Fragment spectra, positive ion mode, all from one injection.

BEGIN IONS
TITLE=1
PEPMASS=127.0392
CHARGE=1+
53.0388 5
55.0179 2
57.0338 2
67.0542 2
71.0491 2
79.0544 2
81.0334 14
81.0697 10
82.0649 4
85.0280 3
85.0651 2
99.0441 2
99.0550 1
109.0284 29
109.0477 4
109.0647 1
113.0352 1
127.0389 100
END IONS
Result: Composition C6H7O3+; not identified further. Elutes at 153 s.

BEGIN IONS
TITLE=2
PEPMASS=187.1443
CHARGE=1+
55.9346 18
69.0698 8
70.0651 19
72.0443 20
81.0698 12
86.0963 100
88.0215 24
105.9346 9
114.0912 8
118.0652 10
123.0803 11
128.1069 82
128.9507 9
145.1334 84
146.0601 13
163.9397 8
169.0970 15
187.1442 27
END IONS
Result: Level 3: C9H18N2O2 | [M+H]+ | N-(5-acetamidopentyl)acetamide or isomer | CC(=O)NCCCCCNC(C)=O. Elutes at 153 s.

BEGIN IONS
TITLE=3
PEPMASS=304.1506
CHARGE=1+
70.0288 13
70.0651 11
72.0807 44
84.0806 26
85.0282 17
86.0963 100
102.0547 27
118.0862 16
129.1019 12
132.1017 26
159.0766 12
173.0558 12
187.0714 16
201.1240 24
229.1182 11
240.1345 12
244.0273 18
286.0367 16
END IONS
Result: C12H22N3O6+; most likely C12H21N3O6 as [M+H]+. No structure assigned. Elutes at 153 s.

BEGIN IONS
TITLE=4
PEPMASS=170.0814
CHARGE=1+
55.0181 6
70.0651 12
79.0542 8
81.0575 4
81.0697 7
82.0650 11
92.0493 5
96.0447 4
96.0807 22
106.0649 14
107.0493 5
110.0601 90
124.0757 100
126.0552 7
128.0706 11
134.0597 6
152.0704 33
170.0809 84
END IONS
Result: Composition C8H12NO3+; not identified further. Possibly formed in the source. Elutes at 154 s.

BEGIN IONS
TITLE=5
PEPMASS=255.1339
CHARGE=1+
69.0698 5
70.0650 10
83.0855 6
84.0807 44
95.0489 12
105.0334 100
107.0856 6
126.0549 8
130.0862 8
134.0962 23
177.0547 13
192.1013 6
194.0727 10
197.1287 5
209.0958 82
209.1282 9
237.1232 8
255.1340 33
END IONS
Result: C12H19N2O4+; most likely C12H18N2O4 as [M+H]+. No structure assigned. Elutes at 154 s.

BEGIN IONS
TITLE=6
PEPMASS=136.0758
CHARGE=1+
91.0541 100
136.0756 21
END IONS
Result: Composition C8H10NO+; not identified further. Elutes at 154 s.

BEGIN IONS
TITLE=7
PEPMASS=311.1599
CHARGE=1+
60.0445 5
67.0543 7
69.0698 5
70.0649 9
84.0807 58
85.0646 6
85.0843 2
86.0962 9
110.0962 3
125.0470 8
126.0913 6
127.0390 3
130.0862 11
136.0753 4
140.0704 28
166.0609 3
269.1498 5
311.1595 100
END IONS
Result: C15H23N2O5+; most likely C15H22N2O5 as [M+H]+. No structure assigned. Elutes at 155 s.

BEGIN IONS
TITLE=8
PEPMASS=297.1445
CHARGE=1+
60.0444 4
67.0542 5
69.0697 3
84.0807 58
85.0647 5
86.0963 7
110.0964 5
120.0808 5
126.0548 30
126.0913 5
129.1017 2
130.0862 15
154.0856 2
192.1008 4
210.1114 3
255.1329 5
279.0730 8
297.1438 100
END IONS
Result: Main product ions: 126.0548 C6H8NO2+, 84.0807 C5H10N+. C14H21N2O5+; most likely C14H20N2O5 as [M+H]+. No structure assigned. Class: Carboxylic acids and derivatives. Elutes at 155 s.
Candidates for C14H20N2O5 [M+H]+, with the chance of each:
CC(=O)NC(CCCCn1ccc(=O)c(O)c1C)C(=O)O (in silico): 10%
CC(=O)NC(CCCCn1cc(O)c(=O)cc1C)C(=O)O (in silico): 7%
something else: 83%

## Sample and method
Source: Mus musculus
MS platform: Q Exactive
Method: Q Exactive
Strain: C57BL/6J
Material: feces
Project: Hyperglycemic Gut Antibiotic Resilience
Keywords: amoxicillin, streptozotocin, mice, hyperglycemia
